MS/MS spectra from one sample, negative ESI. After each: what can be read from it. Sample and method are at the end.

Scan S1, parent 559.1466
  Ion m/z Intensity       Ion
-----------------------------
  397.114        31 C18H21O10- (C9H6O3 lost)
  223.061        20 C11H11O5-
  173.045       100 C7H9O5-
  164.048        17 C9H8O3-•
  155.035         5 C7H7O4-
  149.024        19 C8H5O3-
  137.024         6 C7H5O3-
  111.045         6 C6H7O2-
   93.034        29  C6H5O-
   67.019         4  C4H3O-
Result: C27H27O13-; most likely C27H28O13 as [M-H]-. No structure assigned. Class: Organooxygen compounds. Collision energy 27.5.
Ranked candidates for C27H28O13 [M-H]-: 5-O-caffeoyl-4-O-sinapoylquinic acid, COc1cc(C=CC(=O)OC2C(O)CC(O)(C(=O)O)CC2OC(=O)C=Cc2ccc(O)c(O)c2)cc(OC)c1O, p=27%; COc1cc(C=CC(=O)OC2CC(O)(C(=O)O)CC(O)C2OC(=O)C=Cc2ccc(O)c(O)c2)cc(OC)c1O (in silico), p=9%; COc1cc(C=CC(=O)OC2(C(=O)O)CC(O)C(O)C(OC(=O)C=Cc3ccc(O)c(O)c3)C2)cc(OC)c1O, p=5%; COc1cc(C=CC(=O)OC2CC(O)(C(=O)O)CC(OC(=O)C=Cc3ccc(O)c(O)c3)C2O)cc(OC)c1O (in silico), p=3%; something else, p=56%

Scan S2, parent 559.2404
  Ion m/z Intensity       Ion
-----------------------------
  221.067        10 C8H13O7-
  191.056        15 C7H11O6-
  149.046        43 C5H9O5-
  131.035        12 C5H7O4-
  101.024        32 C4H5O3-
   99.009        32 C4H3O3-
   89.024       100 C3H5O3-
   73.029        15 C3H5O2-
   71.014        41 C3H3O2-
   59.014        66 C2H3O2-
Result: The ion is C26H39O13-. Collision energy 27.5.

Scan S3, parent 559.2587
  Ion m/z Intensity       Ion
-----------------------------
  559.259       100 C27H43O10S- (precursor)
  241.003        12 C6H9O8S-
  138.971         5 C2H3O5S-
   96.960        75   HO4S-
   80.965         5   HO3S-
   79.957        10
Result: C27H43O10S-; most likely C27H44O10S as [M-H]-. No structure assigned. Class: Steroids and steroid derivatives. Collision energy 27.5.

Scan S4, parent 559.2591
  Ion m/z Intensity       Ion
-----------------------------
  559.259       100 C27H43O10S- (precursor)
  241.003        11 C6H9O8S-
  138.971         5 C2H3O5S-
  101.024         3 C4H5O3-
   96.960        75   HO4S-
   80.965         5   HO3S-
   79.957         9
Result: C27H43O10S-; most likely C27H44O10S as [M-H]-. No structure assigned. Collision energy 27.5.

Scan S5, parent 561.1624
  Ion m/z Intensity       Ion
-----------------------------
  369.099        18 C20H17O7- (C7H12O6 lost)
  191.056       100 C7H11O6-
  161.025        20 C9H5O3-
  135.045        15 C8H7O2-
  133.030        18 C8H5O2-
   93.035        34  C6H5O-
   89.024        24 C3H5O3-
   85.030        14 C4H5O2-
   71.014        15 C3H3O2-
   59.014        23 C2H3O2-
Result: C27H29O13-; most likely C27H30O13 as [M-H]-. No structure assigned. Collision energy 27.5.

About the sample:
Organism listed for the study: Crataegus pinnatifida
Mass spectrometer: Q Exactive
Title: Reference metabolome of Crataegus pinnatifida, several tissues, redundant spectra removed
